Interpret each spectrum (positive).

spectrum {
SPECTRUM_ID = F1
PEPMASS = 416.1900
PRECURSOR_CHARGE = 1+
m/z 117.0547, Int. 100.0 <C5H9O3+>
m/z 381.1546, Int. 91.9 <C19H25O8+ (H2O + NH3 lost)>
m/z 363.1441, Int. 78.2 <C19H23O7+ (2 H2O + NH3 lost)>
m/z 335.1491, Int. 66.8 <C18H23O6+ (CH7NO3 lost)>
m/z 317.1384, Int. 55.2 <C18H21O5+ (CH9NO4 lost)>
m/z 353.1596, Int. 52.7 <C18H25O7+ (CH5NO2 lost)>
m/z 303.1223, Int. 49.2 <C17H19O5+>
m/z 349.1289, Int. 46.2 <C18H21O7+ (CH9NO2 lost)>
m/z 321.1336, Int. 42.5 <C17H21O6+ (C2H9NO3 lost)>
m/z 367.1393, Int. 39.8 <C18H23O8+ (CH7NO lost)>
m/z 381.1161, Int. 39.5
m/z 335.1116, Int. 39.2
m/z 399.1696, Int. 35.7
m/z 89.0598, Int. 35.2 <C4H9O2+>
m/z 257.1176, Int. 35.2 <C16H17O3+>
m/z 275.1278, Int. 33.1 <C16H19O4+>
m/z 289.1432, Int. 33.1 <C17H21O4+>
m/z 345.1333, Int. 33.0 <C19H21O6+ (H9NO3 lost)>
m/z 339.1441, Int. 30.4 <C17H23O7+ (C2H7NO2 lost)>
m/z 331.1174, Int. 30.0 <C18H19O6+ (CH11NO3 lost)>
m/z 353.1224, Int. 29.1 <C17H21O8+ (C2H9NO lost)>
m/z 229.1230, Int. 29.1
m/z 261.1124, Int. 27.5
m/z 293.1385, Int. 25.4 <C16H21O5+>
m/z 85.0286, Int. 24.4 <C4H5O2+>
m/z 285.1120, Int. 24.3 <C17H17O4+>
m/z 289.1071, Int. 24.0 <C16H17O5+>
m/z 307.1175, Int. 23.9 <C16H19O6+>
}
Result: Ion C19H30NO9+, likely [M+NH4]+ of C19H26O9; structure open. (p = 0.98). RT = 5.2 min

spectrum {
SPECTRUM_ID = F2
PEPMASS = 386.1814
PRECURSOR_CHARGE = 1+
m/z 351.1448, Int. 100.0 <C18H23O7+ (H2O + NH3 lost)>
m/z 305.1389, Int. 58.9 <C17H21O5+ (CH7NO3 lost)>
m/z 333.1336, Int. 56.5 <C18H21O6+ (2 H2O + NH3 lost)>
m/z 369.1556, Int. 49.0 <C18H25O8+ (NH3 lost)>
m/z 323.1498, Int. 44.8 <C17H23O6+ (CH5NO2 lost)>
m/z 291.1235, Int. 33.7 <C16H19O5+ (C2H9NO3 lost)>
m/z 245.1170, Int. 33.3 <C15H17O3+>
m/z 287.1284, Int. 32.8 <C17H19O4+ (CH9NO4 lost)>
m/z 319.1190, Int. 26.0
m/z 337.1290, Int. 24.6 <C17H21O7+ (CH7NO lost)>
m/z 273.1129, Int. 24.2 <C16H17O4+>
m/z 259.1325, Int. 22.1 <C16H19O3+>
m/z 277.1440, Int. 20.8 <C16H21O4+>
m/z 333.1702, Int. 20.7
m/z 217.1224, Int. 20.5 <C14H17O2+>
m/z 231.1018, Int. 20.0
m/z 315.1230, Int. 19.8 <C18H19O5+ (H9NO3 lost)>
m/z 309.1342, Int. 19.5 <C16H21O6+ (C2H7NO2 lost)>
m/z 263.1284, Int. 17.3 <C15H19O4+>
m/z 323.1124, Int. 17.0 <C16H19O7+ (C2H9NO lost)>
m/z 227.1078, Int. 17.0 <C15H15O2+>
m/z 203.1069, Int. 16.9 <C13H15O2+>
m/z 351.1811, Int. 16.3
m/z 369.1165, Int. 15.1
m/z 301.1079, Int. 14.5 <C17H17O5+ (CH11NO3 lost)>
m/z 153.0548, Int. 14.4 <C8H9O3+>
m/z 351.1070, Int. 13.4
m/z 241.1222, Int. 13.1 <C16H17O2+>
}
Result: Ion C18H28NO8+, likely [M+NH4]+ of C18H24O8; structure open. (p = 0.97). RT = 5.2 min

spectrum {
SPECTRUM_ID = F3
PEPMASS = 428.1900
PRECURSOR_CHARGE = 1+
m/z 117.0547, Int. 100.0 <C5H9O3+>
m/z 393.1547, Int. 93.0 <C20H25O8+ (H2O + NH3 lost)>
m/z 375.1439, Int. 69.9 <C20H23O7+ (2 H2O + NH3 lost)>
m/z 347.1490, Int. 57.4 <C19H23O6+ (CH7NO3 lost)>
m/z 411.1706, Int. 50.1
m/z 329.1382, Int. 44.7 <C19H21O5+ (CH9NO4 lost)>
m/z 333.1333, Int. 44.5 <C18H21O6+ (C2H9NO3 lost)>
m/z 315.1225, Int. 38.6 <C18H19O5+>
m/z 365.1604, Int. 34.3 <C19H25O7+ (CH5NO2 lost)>
m/z 393.1153, Int. 30.0
m/z 361.1286, Int. 29.1 <C19H21O7+ (CH9NO2 lost)>
m/z 301.1427, Int. 28.6 <C18H21O4+>
m/z 273.1123, Int. 27.3
m/z 269.1170, Int. 27.0 <C17H17O3+>
m/z 351.1443, Int. 26.6 <C18H23O7+ (C2H7NO2 lost)>
m/z 287.1275, Int. 26.5 <C17H19O4+>
m/z 125.0599, Int. 25.9 <C7H9O2+>
m/z 357.1334, Int. 24.0 <C20H21O6+ (H9NO3 lost)>
m/z 365.1216, Int. 23.8
m/z 157.0862, Int. 23.1 <C8H13O3+>
m/z 347.1118, Int. 22.5 <C18H19O7+ (C2H11NO2 lost)>
m/z 115.0755, Int. 22.4 <C6H11O2+>
m/z 319.1178, Int. 21.5 <C17H19O6+>
m/z 301.1064, Int. 20.7 <C17H17O5+>
m/z 241.1223, Int. 19.8
m/z 379.1400, Int. 19.5 <C19H23O8+ (CH7NO lost)>
m/z 311.1276, Int. 19.3 <C19H19O4+>
m/z 255.1023, Int. 19.1
}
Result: Ion C20H30NO9+, likely [M+NH4]+ of C20H26O9; structure open. (p = 0.95). RT = 5.0 min

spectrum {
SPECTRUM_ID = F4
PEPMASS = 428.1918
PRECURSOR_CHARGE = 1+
m/z 393.1541, Int. 100.0 <C20H25O8+ (H2O + NH3 lost)>
m/z 117.0546, Int. 69.2 <C5H9O3+>
m/z 347.1491, Int. 68.8 <C19H23O6+ (CH7NO3 lost)>
m/z 411.1675, Int. 63.3
m/z 375.1440, Int. 58.5 <C20H23O7+ (2 H2O + NH3 lost)>
m/z 217.1225, Int. 47.0 <C14H17O2+>
m/z 315.1226, Int. 44.8 <C18H19O5+>
m/z 329.1382, Int. 41.7 <C19H21O5+ (CH9NO4 lost)>
m/z 365.1599, Int. 41.2 <C19H25O7+ (CH5NO2 lost)>
m/z 333.1331, Int. 39.0 <C18H21O6+ (C2H9NO3 lost)>
m/z 287.1277, Int. 33.5 <C17H19O4+>
m/z 379.1396, Int. 32.1 <C19H23O8+ (CH7NO lost)>
m/z 361.1287, Int. 30.0 <C19H21O7+ (CH9NO2 lost)>
m/z 301.1430, Int. 27.6 <C18H21O4+>
m/z 351.1436, Int. 27.5 <C18H23O7+ (C2H7NO2 lost)>
m/z 273.1122, Int. 26.2
m/z 357.1331, Int. 25.7 <C20H21O6+ (H9NO3 lost)>
m/z 269.1169, Int. 22.5 <C17H17O3+>
m/z 227.1073, Int. 21.8 <C15H15O2+>
m/z 297.1115, Int. 21.2 <C18H17O4+>
m/z 301.1070, Int. 21.1 <C17H17O5+>
m/z 319.1172, Int. 20.8 <C17H19O6+>
m/z 393.1158, Int. 20.8
m/z 365.1221, Int. 20.4 <C18H21O8+ (C2H9NO lost)>
m/z 319.1541, Int. 19.5 <C18H23O5+>
m/z 259.1332, Int. 19.4 <C16H19O3+>
m/z 343.1180, Int. 19.3 <C19H19O6+ (CH11NO3 lost)>
m/z 255.1017, Int. 18.9
}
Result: Ion C20H30NO9+, likely [M+NH4]+ of C20H26O9; structure open. (p = 0.96). RT = 5.1 min

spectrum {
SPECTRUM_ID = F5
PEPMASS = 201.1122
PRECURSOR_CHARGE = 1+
m/z 111.0440, Int. 100.0 <C6H7O2+ (C4H10O2 lost)>
m/z 129.0546, Int. 58.3 <C6H9O3+ (C4H8O lost)>
m/z 115.0753, Int. 48.9 <C6H11O2+ (C4H6O2 lost)>
m/z 201.1120, Int. 43.1 <C10H17O4+ precursor>
m/z 83.0492, Int. 24.2 <C5H7O+>
m/z 143.0703, Int. 18.3 <C7H11O3+ (C3H6O lost)>
m/z 97.0648, Int. 13.6 <C6H9O+>
m/z 161.0808, Int. 12.0 <C7H13O4+ (C3H4 lost)>
m/z 169.0859, Int. 5.0 <C9H13O3+ (CH4O lost)>
m/z 95.0855, Int. 3.7
m/z 141.0909, Int. 3.5
m/z 123.0804, Int. 2.7
}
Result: Composition C10H17O4+; not identified further. (p = 1.00). RT = 5.2 min

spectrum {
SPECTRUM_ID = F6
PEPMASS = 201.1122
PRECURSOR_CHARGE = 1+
m/z 111.0441, Int. 100.0 <C6H7O2+ (C4H10O2 lost)>
m/z 129.0546, Int. 62.6 <C6H9O3+ (C4H8O lost)>
m/z 115.0754, Int. 49.3 <C6H11O2+ (C4H6O2 lost)>
m/z 201.1121, Int. 46.7 <C10H17O4+ precursor>
m/z 83.0493, Int. 22.5 <C5H7O+>
m/z 143.0703, Int. 19.8 <C7H11O3+ (C3H6O lost)>
m/z 97.0648, Int. 13.8 <C6H9O+>
m/z 161.0809, Int. 12.7 <C7H13O4+ (C3H4 lost)>
m/z 169.0861, Int. 5.4 <C9H13O3+ (CH4O lost)>
m/z 141.0909, Int. 4.0
m/z 95.0855, Int. 3.5
m/z 123.0804, Int. 2.4
}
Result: Composition C10H17O4+; not identified further. (p = 1.00). RT = 5.0 min

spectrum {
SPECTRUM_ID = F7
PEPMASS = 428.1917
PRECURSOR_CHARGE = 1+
m/z 217.1226, Int. 100.0 <C14H17O2+>
m/z 117.0547, Int. 29.9 <C5H9O3+>
m/z 393.1543, Int. 29.3 <C20H25O8+ (H2O + NH3 lost)>
m/z 347.1490, Int. 21.5 <C19H23O6+ (CH7NO3 lost)>
m/z 375.1439, Int. 20.8 <C20H23O7+ (2 H2O + NH3 lost)>
m/z 161.0600, Int. 15.7 <C10H9O2+>
m/z 365.1594, Int. 15.4 <C19H25O7+ (CH5NO2 lost)>
m/z 333.1331, Int. 14.6 <C18H21O6+ (C2H9NO3 lost)>
m/z 411.1687, Int. 13.3
m/z 118.0580, Int. 11.5
m/z 329.1377, Int. 11.5 <C19H21O5+ (CH9NO4 lost)>
m/z 315.1223, Int. 11.4 <C18H19O5+>
m/z 361.1283, Int. 10.3 <C19H21O7+ (CH9NO2 lost)>
m/z 287.1276, Int. 10.2 <C17H19O4+>
m/z 379.1408, Int. 10.0
m/z 301.1432, Int. 9.0 <C18H21O4+>
m/z 297.1118, Int. 8.4 <C18H17O4+>
m/z 357.1329, Int. 8.3 <C20H21O6+ (H9NO3 lost)>
m/z 393.1154, Int. 8.2
m/z 269.1168, Int. 8.0 <C17H17O3+>
m/z 99.0442, Int. 8.0 <C5H7O2+>
m/z 273.1122, Int. 7.4
m/z 305.1383, Int. 7.2 <C17H21O5+>
m/z 351.1444, Int. 7.1 <C18H23O7+ (C2H7NO2 lost)>
m/z 301.1067, Int. 6.9 <C17H17O5+>
m/z 227.1065, Int. 6.5 <C15H15O2+>
m/z 241.1228, Int. 6.3
m/z 375.1818, Int. 6.3
}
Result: Ion C20H30NO9+, likely [M+NH4]+ of C20H26O9; structure open. (p = 0.90). RT = 5.2 min

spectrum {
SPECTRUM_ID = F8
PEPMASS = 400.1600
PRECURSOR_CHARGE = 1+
m/z 117.0546, Int. 100.0 <C5H9O3+>
m/z 161.0812, Int. 11.6 <C7H13O4+>
m/z 365.1627, Int. 10.7
m/z 365.1246, Int. 8.9
m/z 347.1516, Int. 8.8
m/z 319.1562, Int. 7.0
m/z 337.1303, Int. 6.9
m/z 301.1449, Int. 5.7
m/z 319.1193, Int. 5.6
m/z 383.1746, Int. 5.3
m/z 383.1355, Int. 5.2
m/z 305.1396, Int. 4.1
m/z 305.1031, Int. 3.9
m/z 337.1668, Int. 3.9
m/z 287.1293, Int. 3.8
m/z 329.1404, Int. 3.7
m/z 347.1139, Int. 3.7
m/z 333.1352, Int. 3.5
m/z 268.1015, Int. 3.4
m/z 241.1228, Int. 3.4
m/z 291.1241, Int. 3.3
m/z 245.1173, Int. 3.2
m/z 259.1300, Int. 3.2
m/z 287.0930, Int. 3.1
m/z 301.1087, Int. 3.0
m/z 259.1550, Int. 3.0
m/z 101.0596, Int. 2.9
m/z 259.0983, Int. 2.9
}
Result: Ion C18H26NO9+, likely [M+NH4]+ of C18H22O9; structure open. (p = 0.95). RT = 5.1 min

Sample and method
Source given for the study: environmental samples
Mass spectrometer: Q Exactive
Sample: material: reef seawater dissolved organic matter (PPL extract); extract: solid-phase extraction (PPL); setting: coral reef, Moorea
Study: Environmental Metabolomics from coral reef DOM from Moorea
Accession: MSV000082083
